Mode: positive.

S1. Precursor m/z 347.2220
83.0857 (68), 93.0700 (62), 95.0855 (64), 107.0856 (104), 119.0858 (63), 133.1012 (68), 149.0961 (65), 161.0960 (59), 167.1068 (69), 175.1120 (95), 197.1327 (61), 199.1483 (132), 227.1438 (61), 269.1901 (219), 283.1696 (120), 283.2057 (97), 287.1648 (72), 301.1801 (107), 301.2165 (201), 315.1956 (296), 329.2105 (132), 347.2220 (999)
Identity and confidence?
C21H31O4+; most likely C21H30O4 as [M+H]+. No structure assigned. (p = 0.83). RT = 9.5 min.
Peak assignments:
- 347.2220: precursor
- 329.2105: C21H29O3+ (H2O lost)
- 315.1956: C20H27O3+ (CH4O lost)
- 301.2165: C20H29O2+ (CH2O2 lost)
- 301.1801: C19H25O3+ (C2H6O lost)
- 287.1648: C18H23O3+ (C3H8O lost)
- 283.2057: C20H27O+ (CH2O2 + H2O lost)
- 283.1696: C19H23O2+ (C2H8O2 lost)
- 269.1901: C19H25O+ (C2H6O3 lost)
- 227.1438: C16H19O+
- 199.1483: C15H19+
- 197.1327: C15H17+
- 175.1120: C12H15O+
- 167.1068: C10H15O2+
- 161.0960: C11H13O+
- 149.0961: C10H13O+
- 119.0858: C9H11+
- 107.0856: C8H11+
- 95.0855: C7H11+
- 93.0700: C7H9+
- 83.0857: C6H11+

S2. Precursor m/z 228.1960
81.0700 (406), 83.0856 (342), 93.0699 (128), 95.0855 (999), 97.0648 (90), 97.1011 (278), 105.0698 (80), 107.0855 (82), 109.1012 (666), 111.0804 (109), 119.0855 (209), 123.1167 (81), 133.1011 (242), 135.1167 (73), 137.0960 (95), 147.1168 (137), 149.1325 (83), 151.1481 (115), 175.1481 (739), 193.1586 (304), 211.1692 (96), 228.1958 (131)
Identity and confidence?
The ion is C13H26NO2+. Likely class: Fatty Acyls. (p = 1.00). RT = 9.4 min.
Peak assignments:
- 228.1958: precursor
- 211.1692: C13H23O2+ (NH3 lost)
- 193.1586: C13H21O+ (H2O + NH3 lost)
- 175.1481: C13H19+ (2 H2O + NH3 lost)
- 151.1481: C11H19+ (C2H7NO2 lost)
- 149.1325: C11H17+ (C2H9NO2 lost)
- 147.1168: C11H15+ (C2H11NO2 lost)
- 135.1167: C10H15+ (C3H11NO2 lost)
- 123.1167: C9H15+
- 119.0855: C9H11+
- 111.0804: C7H11O+
- 109.1012: C8H13+
- 107.0855: C8H11+
- 105.0698: C8H9+
- 97.1011: C7H13+
- 97.0648: C6H9O+
- 95.0855: C7H11+
- 93.0699: C7H9+
- 83.0856: C6H11+
- 81.0700: C6H9+

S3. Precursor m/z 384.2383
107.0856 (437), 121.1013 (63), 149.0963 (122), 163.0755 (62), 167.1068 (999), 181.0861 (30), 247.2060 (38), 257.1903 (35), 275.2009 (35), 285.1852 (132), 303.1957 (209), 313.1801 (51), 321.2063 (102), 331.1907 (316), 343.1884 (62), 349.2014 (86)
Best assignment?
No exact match. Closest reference: 9-hydroxy-7-(2-hydroxypropan-2-yl)-1,4a-dimethyl-2,3,4,9,10,10a-hexahydrophenanthrene-1-carboxylic acid, CC(C)(O)c1ccc2c(c1)C(O)CC1C(C)(C(=O)O)CCCC21C ([M+NH4]+ 350.2326), shifted by +34.0055 (+H2O2). Likely C20H30O6, observed as [M+NH4]+. The link is tentative. RT = 9.2 min.
Peak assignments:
- 331.1907: C20H27O4+ (2 H2O + NH3 lost)
- 321.2063: C19H29O4+ (CH5NO2 lost)
- 303.1957: C19H27O3+ (CH7NO3 lost)
- 285.1852: C19H25O2+ (CH9NO4 lost)
- 275.2009: C18H27O2+
- 167.1068: C10H15O2+
- 149.0963: C10H13O+
- 121.1013: C9H13+
- 107.0856: C8H11+

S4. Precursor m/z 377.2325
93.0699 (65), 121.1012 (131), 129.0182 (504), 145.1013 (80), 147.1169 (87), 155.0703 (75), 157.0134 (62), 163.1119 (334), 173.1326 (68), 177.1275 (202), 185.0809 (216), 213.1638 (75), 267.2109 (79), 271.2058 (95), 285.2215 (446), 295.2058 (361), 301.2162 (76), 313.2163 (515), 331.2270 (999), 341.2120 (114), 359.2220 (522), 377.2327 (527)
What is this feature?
C22H33O5+; most likely C22H32O5 as [M+H]+. No structure assigned. (p = 0.92). RT = 9.5 min.
Peak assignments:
- 377.2327: precursor
- 359.2220: C22H31O4+ (H2O lost)
- 341.2120: C22H29O3+ (2 H2O lost)
- 331.2270: C21H31O3+ (CH2O2 lost)
- 313.2163: C21H29O2+ (CH2O2 + H2O lost)
- 301.2162: C20H29O2+ (C2H4O3 lost)
- 295.2058: C21H27O+ (CH6O4 lost)
- 285.2215: C20H29O+ (C2H4O4 lost)
- 271.2058: C19H27O+
- 267.2109: C20H27+
- 213.1638: C16H21+
- 185.0809: C9H13O4+
- 177.1275: C12H17O+
- 173.1326: C13H17+
- 163.1119: C11H15O+
- 157.0134: C6H5O5+
- 155.0703: C8H11O3+
- 147.1169: C11H15+
- 145.1013: C11H13+
- 129.0182: C5H5O4+
- 121.1012: C9H13+
- 93.0699: C7H9+

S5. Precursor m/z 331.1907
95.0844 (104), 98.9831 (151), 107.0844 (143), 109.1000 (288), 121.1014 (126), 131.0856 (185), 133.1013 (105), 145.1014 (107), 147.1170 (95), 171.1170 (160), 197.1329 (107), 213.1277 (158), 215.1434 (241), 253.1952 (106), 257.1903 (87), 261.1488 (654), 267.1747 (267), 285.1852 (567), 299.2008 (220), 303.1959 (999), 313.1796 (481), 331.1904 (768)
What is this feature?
The ion is C20H27O4+. (p = 0.99). RT = 9.4 min.
Peak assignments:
- 331.1904: precursor
- 313.1796: C20H25O3+ (H2O lost)
- 303.1959: C19H27O3+ (CO lost)
- 285.1852: C19H25O2+ (CH2O2 lost)
- 267.1747: C19H23O+ (CH2O2 + H2O lost)
- 261.1488: C16H21O3+ (C4H6O lost)
- 257.1903: C18H25O+ (C2H2O3 lost)
- 253.1952: C19H25+ (CH2O4 lost)
- 215.1434: C15H19O+
- 213.1277: C15H17O+
- 197.1329: C15H17+
- 171.1170: C13H15+
- 147.1170: C11H15+
- 145.1014: C11H13+
- 131.0856: C10H11+
- 121.1014: C9H13+

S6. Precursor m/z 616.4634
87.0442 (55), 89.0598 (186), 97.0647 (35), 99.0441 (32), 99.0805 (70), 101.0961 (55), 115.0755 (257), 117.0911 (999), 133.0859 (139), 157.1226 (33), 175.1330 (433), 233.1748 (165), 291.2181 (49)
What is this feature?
PPG (10), CC(O)COC(C)COC(C)COC(C)COC(C)COC(C)COC(C)COC(C)COC(C)COC(C)CO or a close isomer (C30H62O11, [M+NH4]+). Likely class: Organooxygen compounds. (p = 0.93). RT = 9.3 min.
Chance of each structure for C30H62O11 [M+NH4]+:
- 47% PPG (10), CC(O)COC(C)COC(C)COC(C)COC(C)COC(C)COC(C)COC(C)COC(C)COC(C)CO
- 10% CC(O)COC(C)COC(C)COC(C)COC(C)COCC(C)OCC(C)OCC(C)OCC(C)OCC(C)O
- 43% other
Peak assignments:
- 233.1748: C12H25O4+
- 175.1330: C9H19O3+
- 117.0911: C6H13O2+
- 115.0755: C6H11O2+
- 101.0961: C6H13O+
- 99.0805: C6H11O+
- 89.0598: C4H9O2+
- 87.0442: C4H7O2+

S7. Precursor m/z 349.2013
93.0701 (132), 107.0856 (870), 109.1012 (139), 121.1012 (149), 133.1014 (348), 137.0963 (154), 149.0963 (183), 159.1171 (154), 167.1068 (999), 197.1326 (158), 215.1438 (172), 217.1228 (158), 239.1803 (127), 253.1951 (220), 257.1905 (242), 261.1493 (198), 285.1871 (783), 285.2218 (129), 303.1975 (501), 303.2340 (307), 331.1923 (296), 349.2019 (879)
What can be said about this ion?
C20H29O5+; most likely C20H28O5 as [M+H]+. No structure assigned. (p = 0.93). RT = 9.2 min.
Peak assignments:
- 349.2019: precursor
- 261.1493: C16H21O3+ (C4H8O2 lost)
- 257.1905: C18H25O+ (C2H4O4 lost)
- 253.1951: C19H25+ (CH4O5 lost)
- 239.1803: C18H23+
- 217.1228: C14H17O2+
- 215.1438: C15H19O+
- 197.1326: C15H17+
- 167.1068: C10H15O2+
- 159.1171: C12H15+
- 149.0963: C10H13O+
- 137.0963: C9H13O+
- 121.1012: C9H13+
- 109.1012: C8H13+
- 107.0856: C8H11+
- 93.0701: C7H9+

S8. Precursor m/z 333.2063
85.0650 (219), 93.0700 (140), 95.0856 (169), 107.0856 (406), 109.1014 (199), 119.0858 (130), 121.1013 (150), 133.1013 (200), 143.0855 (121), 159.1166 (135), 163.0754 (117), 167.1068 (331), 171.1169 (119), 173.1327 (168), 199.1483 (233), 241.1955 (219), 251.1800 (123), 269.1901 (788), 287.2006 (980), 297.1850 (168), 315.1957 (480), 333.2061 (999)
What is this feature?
The ion is C20H29O4+. (p = 1.00). RT = 9.4 min.
Peak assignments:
- 333.2061: precursor
- 315.1957: C20H27O3+ (H2O lost)
- 297.1850: C20H25O2+ (2 H2O lost)
- 287.2006: C19H27O2+ (CH2O2 lost)
- 269.1901: C19H25O+ (CH2O2 + H2O lost)
- 251.1800: C19H23+ (CH6O4 lost)
- 241.1955: C18H25+ (C2H4O4 lost)
- 199.1483: C15H19+
- 173.1327: C13H17+
- 171.1169: C13H15+
- 167.1068: C10H15O2+
- 163.0754: C10H11O2+
- 159.1166: C12H15+
- 143.0855: C11H11+
- 121.1013: C9H13+
- 119.0858: C9H11+
- 109.1014: C8H13+
- 107.0856: C8H11+
- 95.0856: C7H11+
- 93.0700: C7H9+
- 85.0650: C5H9O+

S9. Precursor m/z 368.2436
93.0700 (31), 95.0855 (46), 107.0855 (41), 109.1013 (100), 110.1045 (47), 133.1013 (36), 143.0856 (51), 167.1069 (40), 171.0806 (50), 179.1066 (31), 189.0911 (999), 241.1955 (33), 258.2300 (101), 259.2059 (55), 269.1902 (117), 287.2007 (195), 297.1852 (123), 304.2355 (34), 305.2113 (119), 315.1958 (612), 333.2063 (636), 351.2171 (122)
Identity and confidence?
C20H34NO5+; most likely C20H30O5 as [M+NH4]+. No structure assigned. (p = 0.99). RT = 9.4 min.
Peak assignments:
- 351.2171: C20H31O5+ (NH3 lost)
- 333.2063: C20H29O4+ (H2O + NH3 lost)
- 315.1958: C20H27O3+ (2 H2O + NH3 lost)
- 305.2113: C19H29O3+ (CH5NO2 lost)
- 297.1852: C20H25O2+ (H9NO3 lost)
- 287.2007: C19H27O2+ (CH7NO3 lost)
- 269.1902: C19H25O+ (CH9NO4 lost)
- 259.2059: C18H27O+
- 189.0911: C12H13O2+
- 171.0806: C12H11O+
- 143.0856: C11H11+
- 109.1013: C8H13+
- 107.0855: C8H11+
- 95.0855: C7H11+

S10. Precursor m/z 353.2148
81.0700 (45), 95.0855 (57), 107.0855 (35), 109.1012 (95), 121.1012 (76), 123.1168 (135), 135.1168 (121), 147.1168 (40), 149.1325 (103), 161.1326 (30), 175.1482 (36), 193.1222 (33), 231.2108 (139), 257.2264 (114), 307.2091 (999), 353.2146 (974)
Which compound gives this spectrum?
C20H33O3S+; most likely C20H32O3S as [M+H]+. No structure assigned. (p = 0.88). RT = 9.1 min.
Peak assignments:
- 353.2146: precursor
- 307.2091: C19H31OS+ (CH2O2 lost)
- 257.2264: C19H29+ (CH4O3S lost)
- 231.2108: C17H27+
- 149.1325: C11H17+
- 135.1168: C10H15+
- 123.1168: C9H15+
- 121.1012: C9H13+
- 109.1012: C8H13+
- 95.0855: C7H11+
- 81.0700: C6H9+

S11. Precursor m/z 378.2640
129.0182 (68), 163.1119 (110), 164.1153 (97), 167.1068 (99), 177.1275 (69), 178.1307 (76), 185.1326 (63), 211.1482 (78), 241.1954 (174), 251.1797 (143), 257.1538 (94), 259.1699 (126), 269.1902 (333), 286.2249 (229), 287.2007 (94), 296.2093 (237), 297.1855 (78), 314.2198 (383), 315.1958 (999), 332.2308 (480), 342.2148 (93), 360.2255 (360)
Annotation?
The ion is C22H36NO4+. (p = 0.94). RT = 9.4 min.
Peak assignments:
- 315.1958: C20H27O3+ (C2H9NO lost)
- 297.1855: C20H25O2+ (C2H11NO2 lost)
- 287.2007: C19H27O2+ (C3H9NO2 lost)
- 269.1902: C19H25O+
- 259.1699: C17H23O2+
- 251.1797: C19H23+
- 241.1954: C18H25+
- 185.1326: C14H17+
- 177.1275: C12H17O+
- 167.1068: C10H15O2+
- 163.1119: C11H15O+
- 129.0182: C5H5O4+

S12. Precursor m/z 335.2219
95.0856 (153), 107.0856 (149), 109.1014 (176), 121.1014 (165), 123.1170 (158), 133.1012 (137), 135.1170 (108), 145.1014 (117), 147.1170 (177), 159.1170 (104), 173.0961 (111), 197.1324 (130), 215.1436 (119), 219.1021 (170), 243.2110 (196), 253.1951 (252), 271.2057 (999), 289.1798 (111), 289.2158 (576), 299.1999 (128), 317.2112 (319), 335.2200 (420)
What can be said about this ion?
C20H31O4+; most likely C20H30O4 as [M+H]+. No structure assigned. Likely class: Prenol lipids. (p = 0.86). RT = 9.1 min.
Peak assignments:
- 335.2200: precursor
- 317.2112: C20H29O3+ (H2O lost)
- 299.1999: C20H27O2+ (2 H2O lost)
- 289.2158: C19H29O2+ (CH2O2 lost)
- 289.1798: C18H25O3+ (C2H6O lost)
- 271.2057: C19H27O+ (CH2O2 + H2O lost)
- 253.1951: C19H25+ (CH6O4 lost)
- 243.2110: C18H27+ (C2H4O4 lost)
- 219.1021: C13H15O3+
- 215.1436: C15H19O+
- 173.0961: C12H13O+
- 159.1170: C12H15+
- 147.1170: C11H15+
- 145.1014: C11H13+
- 135.1170: C10H15+
- 123.1170: C9H15+
- 121.1014: C9H13+
- 109.1014: C8H13+
- 107.0856: C8H11+
- 95.0856: C7H11+

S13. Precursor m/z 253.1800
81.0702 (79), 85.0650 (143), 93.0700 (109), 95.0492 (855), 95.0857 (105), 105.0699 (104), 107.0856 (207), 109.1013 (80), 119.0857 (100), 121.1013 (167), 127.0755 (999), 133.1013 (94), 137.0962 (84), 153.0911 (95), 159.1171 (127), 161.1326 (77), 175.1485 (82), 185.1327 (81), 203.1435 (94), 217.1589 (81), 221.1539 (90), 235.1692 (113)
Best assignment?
C15H25O3+; most likely C15H24O3 as [M+H]+. No structure assigned. (p = 0.89). RT = 9.1 min.
Peak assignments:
- 235.1692: C15H23O2+ (H2O lost)
- 221.1539: C14H21O2+ (CH4O lost)
- 217.1589: C15H21O+ (2 H2O lost)
- 203.1435: C14H19O+ (CH6O2 lost)
- 185.1327: C14H17+ (CH8O3 lost)
- 175.1485: C13H19+ (C2H6O3 lost)
- 161.1326: C12H17+ (C3H8O3 lost)
- 159.1171: C12H15+ (C3H10O3 lost)
- 153.0911: C9H13O2+
- 137.0962: C9H13O+
- 127.0755: C7H11O2+
- 121.1013: C9H13+
- 119.0857: C9H11+
- 109.1013: C8H13+
- 107.0856: C8H11+
- 105.0699: C8H9+
- 95.0857: C7H11+
- 95.0492: C6H7O+
- 93.0700: C7H9+
- 85.0650: C5H9O+
- 81.0702: C6H9+

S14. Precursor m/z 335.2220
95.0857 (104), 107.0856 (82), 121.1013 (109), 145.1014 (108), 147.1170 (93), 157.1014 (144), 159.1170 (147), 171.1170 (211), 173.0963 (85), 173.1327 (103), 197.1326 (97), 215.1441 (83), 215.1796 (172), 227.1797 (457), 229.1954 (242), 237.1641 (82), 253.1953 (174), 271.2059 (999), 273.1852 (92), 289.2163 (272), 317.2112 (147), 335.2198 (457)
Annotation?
The ion is C20H31O4+. (p = 1.00). RT = 9.2 min.
Peak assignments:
- 335.2198: precursor
- 317.2112: C20H29O3+ (H2O lost)
- 289.2163: C19H29O2+ (CH2O2 lost)
- 273.1852: C18H25O2+ (C2H6O2 lost)
- 271.2059: C19H27O+ (CH2O2 + H2O lost)
- 253.1953: C19H25+ (CH6O4 lost)
- 237.1641: C18H21+ (C2H10O4 lost)
- 229.1954: C17H25+
- 227.1797: C17H23+
- 215.1796: C16H23+
- 215.1441: C15H19O+
- 173.1327: C13H17+
- 173.0963: C12H13O+
- 171.1170: C13H15+
- 159.1170: C12H15+
- 157.1014: C12H13+
- 147.1170: C11H15+
- 145.1014: C11H13+
- 121.1013: C9H13+
- 107.0856: C8H11+
- 95.0857: C7H11+

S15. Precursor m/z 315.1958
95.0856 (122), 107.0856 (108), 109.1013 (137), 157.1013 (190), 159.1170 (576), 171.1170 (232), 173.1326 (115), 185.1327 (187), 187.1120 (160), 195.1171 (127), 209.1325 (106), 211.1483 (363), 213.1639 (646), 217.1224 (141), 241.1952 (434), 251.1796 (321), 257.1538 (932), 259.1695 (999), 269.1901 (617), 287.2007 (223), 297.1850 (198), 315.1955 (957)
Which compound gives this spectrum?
The ion is C20H27O3+. (p = 1.00). RT = 9.4 min.
Peak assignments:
- 315.1955: precursor
- 297.1850: C20H25O2+ (H2O lost)
- 287.2007: C19H27O2+ (CO lost)
- 269.1901: C19H25O+ (CH2O2 lost)
- 259.1695: C17H23O2+ (C3H4O lost)
- 257.1538: C17H21O2+ (C3H6O lost)
- 251.1796: C19H23+ (CH2O2 + H2O lost)
- 241.1952: C18H25+ (C2H2O3 lost)
- 217.1224: C14H17O2+ (C6H10O lost)
- 213.1639: C16H21+
- 211.1483: C16H19+
- 209.1325: C16H17+
- 195.1171: C15H15+
- 187.1120: C13H15O+
- 185.1327: C14H17+
- 173.1326: C13H17+
- 171.1170: C13H15+
- 159.1170: C12H15+
- 157.1013: C12H13+
- 109.1013: C8H13+
- 107.0856: C8H11+
- 95.0856: C7H11+

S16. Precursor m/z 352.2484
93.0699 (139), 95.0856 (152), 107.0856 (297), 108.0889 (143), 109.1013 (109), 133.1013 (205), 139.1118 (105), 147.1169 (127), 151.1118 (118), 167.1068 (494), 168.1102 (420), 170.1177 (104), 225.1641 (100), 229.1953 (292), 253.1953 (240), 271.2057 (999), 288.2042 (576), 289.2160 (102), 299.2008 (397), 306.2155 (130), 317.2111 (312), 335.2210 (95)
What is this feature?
C20H34NO4+; most likely C20H30O4 as [M+NH4]+. No structure assigned. (p = 0.93). RT = 9.3 min.
Peak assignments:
- 335.2210: C20H31O4+ (NH3 lost)
- 317.2111: C20H29O3+ (H2O + NH3 lost)
- 299.2008: C20H27O2+ (2 H2O + NH3 lost)
- 289.2160: C19H29O2+ (CH5NO2 lost)
- 271.2057: C19H27O+ (CH7NO3 lost)
- 253.1953: C19H25+ (CH9NO4 lost)
- 229.1953: C17H25+
- 225.1641: C17H21+
- 167.1068: C10H15O2+
- 151.1118: C10H15O+
- 147.1169: C11H15+
- 139.1118: C9H15O+
- 109.1013: C8H13+
- 107.0856: C8H11+
- 95.0856: C7H11+
- 93.0699: C7H9+

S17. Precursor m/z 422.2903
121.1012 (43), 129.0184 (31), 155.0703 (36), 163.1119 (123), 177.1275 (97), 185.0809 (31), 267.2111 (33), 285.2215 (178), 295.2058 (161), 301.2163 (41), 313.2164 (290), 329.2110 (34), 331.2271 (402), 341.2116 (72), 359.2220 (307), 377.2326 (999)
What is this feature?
Tentative composition C24H40NO5+. (p = 0.86). RT = 9.3 min.
Peak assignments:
- 377.2326: C22H33O5+ (C2H7N lost)
- 359.2220: C22H31O4+ (C2H9NO lost)
- 341.2116: C22H29O3+ (C2H11NO2 lost)
- 331.2271: C21H31O3+ (C3H9NO2 lost)
- 313.2164: C21H29O2+
- 301.2163: C20H29O2+
- 295.2058: C21H27O+
- 285.2215: C20H29O+
- 177.1275: C12H17O+
- 163.1119: C11H15O+
- 121.1012: C9H13+

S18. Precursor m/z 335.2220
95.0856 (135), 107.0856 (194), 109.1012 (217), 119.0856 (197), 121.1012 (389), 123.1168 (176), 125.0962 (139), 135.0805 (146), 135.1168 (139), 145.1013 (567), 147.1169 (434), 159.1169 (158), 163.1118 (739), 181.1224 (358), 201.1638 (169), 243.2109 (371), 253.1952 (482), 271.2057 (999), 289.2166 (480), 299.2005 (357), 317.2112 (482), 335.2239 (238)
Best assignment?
The ion is C20H31O4+. (p = 1.00). RT = 9.3 min.
Peak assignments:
- 335.2239: precursor
- 317.2112: C20H29O3+ (H2O lost)
- 299.2005: C20H27O2+ (2 H2O lost)
- 289.2166: C19H29O2+ (CH2O2 lost)
- 271.2057: C19H27O+ (CH2O2 + H2O lost)
- 253.1952: C19H25+ (CH6O4 lost)
- 243.2109: C18H27+ (C2H4O4 lost)
- 201.1638: C15H21+
- 181.1224: C11H17O2+
- 163.1118: C11H15O+
- 159.1169: C12H15+
- 147.1169: C11H15+
- 145.1013: C11H13+
- 135.1168: C10H15+
- 135.0805: C9H11O+
- 125.0962: C8H13O+
- 123.1168: C9H15+
- 121.1012: C9H13+
- 119.0856: C9H11+
- 109.1012: C8H13+
- 107.0856: C8H11+
- 95.0856: C7H11+

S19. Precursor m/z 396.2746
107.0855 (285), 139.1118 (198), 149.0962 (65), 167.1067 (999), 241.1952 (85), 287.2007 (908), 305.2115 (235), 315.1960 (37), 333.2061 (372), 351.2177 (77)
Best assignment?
The ion is C22H38NO5+. (p = 0.95). RT = 9.3 min.
Peak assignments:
- 351.2177: C20H31O5+ (C2H7N lost)
- 333.2061: C20H29O4+ (C2H9NO lost)
- 305.2115: C19H29O3+ (C3H9NO2 lost)
- 287.2007: C19H27O2+
- 167.1067: C10H15O2+
- 149.0962: C10H13O+
- 139.1118: C9H15O+
- 107.0855: C8H11+

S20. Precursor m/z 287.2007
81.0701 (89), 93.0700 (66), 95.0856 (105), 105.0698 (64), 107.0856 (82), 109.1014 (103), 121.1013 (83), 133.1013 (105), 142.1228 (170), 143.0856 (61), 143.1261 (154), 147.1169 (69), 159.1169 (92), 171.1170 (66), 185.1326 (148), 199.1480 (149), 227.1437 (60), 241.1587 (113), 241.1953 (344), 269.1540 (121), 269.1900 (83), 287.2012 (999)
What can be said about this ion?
The ion is C19H27O2+. (p = 0.99) Possibly an in-source product of S15. RT = 9.3 min.
Peak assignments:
- 287.2012: precursor
- 269.1900: C19H25O+ (H2O lost)
- 241.1953: C18H25+ (CH2O2 lost)
- 241.1587: C17H21O+ (C2H6O lost)
- 227.1437: C16H19O+ (C3H8O lost)
- 199.1480: C15H19+ (C4H8O2 lost)
- 185.1326: C14H17+
- 171.1170: C13H15+
- 159.1169: C12H15+
- 147.1169: C11H15+
- 143.0856: C11H11+
- 121.1013: C9H13+
- 109.1014: C8H13+
- 107.0856: C8H11+
- 105.0698: C8H9+
- 95.0856: C7H11+
- 93.0700: C7H9+
- 81.0701: C6H9+

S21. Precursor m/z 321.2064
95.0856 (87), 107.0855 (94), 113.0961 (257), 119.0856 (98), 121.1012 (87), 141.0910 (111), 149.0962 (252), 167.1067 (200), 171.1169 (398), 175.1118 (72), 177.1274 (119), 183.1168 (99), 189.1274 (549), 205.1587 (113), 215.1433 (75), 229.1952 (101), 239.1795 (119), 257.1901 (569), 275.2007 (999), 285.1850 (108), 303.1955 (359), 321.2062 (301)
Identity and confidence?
C19H29O4+; most likely C19H28O4 as [M+H]+. No structure assigned. (p = 0.86). RT = 9.2 min.
Peak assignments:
- 321.2062: precursor
- 303.1955: C19H27O3+ (H2O lost)
- 285.1850: C19H25O2+ (2 H2O lost)
- 275.2007: C18H27O2+ (CH2O2 lost)
- 257.1901: C18H25O+ (CH2O2 + H2O lost)
- 239.1795: C18H23+ (CH6O4 lost)
- 229.1952: C17H25+ (C2H4O4 lost)
- 215.1433: C15H19O+
- 205.1587: C14H21O+
- 189.1274: C13H17O+
- 177.1274: C12H17O+
- 175.1118: C12H15O+
- 171.1169: C13H15+
- 167.1067: C10H15O2+
- 149.0962: C10H13O+
- 141.0910: C8H13O2+
- 121.1012: C9H13+
- 119.0856: C9H11+
- 113.0961: C7H13O+
- 107.0855: C8H11+
- 95.0856: C7H11+

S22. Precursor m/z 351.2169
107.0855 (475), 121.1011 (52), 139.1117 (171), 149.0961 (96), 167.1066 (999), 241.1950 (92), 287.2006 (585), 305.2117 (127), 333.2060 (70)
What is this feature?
The ion is C20H31O5+. (p = 1.00). RT = 9.3 min.
Peak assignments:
- 333.2060: C20H29O4+ (H2O lost)
- 305.2117: C19H29O3+ (CH2O2 lost)
- 287.2006: C19H27O2+ (CH2O2 + H2O lost)
- 241.1950: C18H25+
- 167.1066: C10H15O2+
- 149.0961: C10H13O+
- 139.1117: C9H15O+
- 121.1011: C9H13+
- 107.0855: C8H11+

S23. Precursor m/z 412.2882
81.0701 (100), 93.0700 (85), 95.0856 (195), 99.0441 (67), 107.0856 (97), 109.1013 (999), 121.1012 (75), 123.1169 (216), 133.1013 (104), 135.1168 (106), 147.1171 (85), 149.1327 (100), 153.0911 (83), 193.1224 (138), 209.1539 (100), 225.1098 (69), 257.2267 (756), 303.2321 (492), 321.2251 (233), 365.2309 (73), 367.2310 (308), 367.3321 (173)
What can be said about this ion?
The ion is C23H42NO3S+. (p = 0.96). RT = 9.4 min.
Peak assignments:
- 367.2310: C21H35O3S+ (C2H7N lost)
- 321.2251: C20H33OS+ (C3H9NO2 lost)
- 303.2321: C20H31O2+
- 257.2267: C19H29+
- 209.1539: C13H21O2+
- 193.1224: C12H17O2+
- 153.0911: C9H13O2+
- 149.1327: C11H17+
- 147.1171: C11H15+
- 135.1168: C10H15+
- 123.1169: C9H15+
- 121.1012: C9H13+
- 109.1013: C8H13+
- 107.0856: C8H11+
- 99.0441: C5H7O2+
- 95.0856: C7H11+
- 93.0700: C7H9+
- 81.0701: C6H9+

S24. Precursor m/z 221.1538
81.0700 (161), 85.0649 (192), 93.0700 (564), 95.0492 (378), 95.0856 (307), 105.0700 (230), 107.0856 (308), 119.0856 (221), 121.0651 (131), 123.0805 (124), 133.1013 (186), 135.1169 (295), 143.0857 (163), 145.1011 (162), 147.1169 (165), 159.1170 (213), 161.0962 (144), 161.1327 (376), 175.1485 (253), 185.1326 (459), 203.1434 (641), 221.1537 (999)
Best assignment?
The ion is C14H21O2+. (p = 0.99). RT = 9.1 min.
Peak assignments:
- 221.1537: precursor
- 203.1434: C14H19O+ (H2O lost)
- 185.1326: C14H17+ (2 H2O lost)
- 175.1485: C13H19+ (CH2O2 lost)
- 161.1327: C12H17+ (C2H4O2 lost)
- 161.0962: C11H13O+ (C3H8O lost)
- 159.1170: C12H15+ (C2H6O2 lost)
- 147.1169: C11H15+ (C3H6O2 lost)
- 145.1011: C11H13+ (C3H8O2 lost)
- 143.0857: C11H11+ (C3H10O2 lost)
- 135.1169: C10H15+ (C4H6O2 lost)
- 123.0805: C8H11O+ (C6H10O lost)
- 121.0651: C8H9O+
- 119.0856: C9H11+
- 107.0856: C8H11+
- 105.0700: C8H9+
- 95.0856: C7H11+
- 95.0492: C6H7O+
- 93.0700: C7H9+
- 85.0649: C5H9O+
- 81.0700: C6H9+

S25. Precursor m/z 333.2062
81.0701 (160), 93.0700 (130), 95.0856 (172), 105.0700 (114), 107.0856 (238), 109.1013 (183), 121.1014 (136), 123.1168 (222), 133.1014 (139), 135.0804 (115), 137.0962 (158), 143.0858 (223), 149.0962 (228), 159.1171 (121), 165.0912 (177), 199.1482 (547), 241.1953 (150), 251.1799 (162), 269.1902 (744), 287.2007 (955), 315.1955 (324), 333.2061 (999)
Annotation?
The ion is C20H29O4+. (p = 1.00). RT = 9.2 min.
Peak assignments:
- 333.2061: precursor
- 315.1955: C20H27O3+ (H2O lost)
- 287.2007: C19H27O2+ (CH2O2 lost)
- 269.1902: C19H25O+ (CH2O2 + H2O lost)
- 251.1799: C19H23+ (CH6O4 lost)
- 241.1953: C18H25+ (C2H4O4 lost)
- 199.1482: C15H19+
- 165.0912: C10H13O2+
- 159.1171: C12H15+
- 149.0962: C10H13O+
- 143.0858: C11H11+
- 137.0962: C9H13O+
- 135.0804: C9H11O+
- 123.1168: C9H15+
- 121.1014: C9H13+
- 109.1013: C8H13+
- 107.0856: C8H11+
- 105.0700: C8H9+
- 95.0856: C7H11+
- 93.0700: C7H9+
- 81.0701: C6H9+

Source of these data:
Source given for the study: environmental samples
Acquired on: Q Exactive
Study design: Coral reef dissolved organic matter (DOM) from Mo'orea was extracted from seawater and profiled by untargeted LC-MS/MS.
Method: Q Exactive LC-MS/MS, PPL extract
Material: seawater DOM (PPL extract)
Setting: coral reef, Mo'orea
Dataset: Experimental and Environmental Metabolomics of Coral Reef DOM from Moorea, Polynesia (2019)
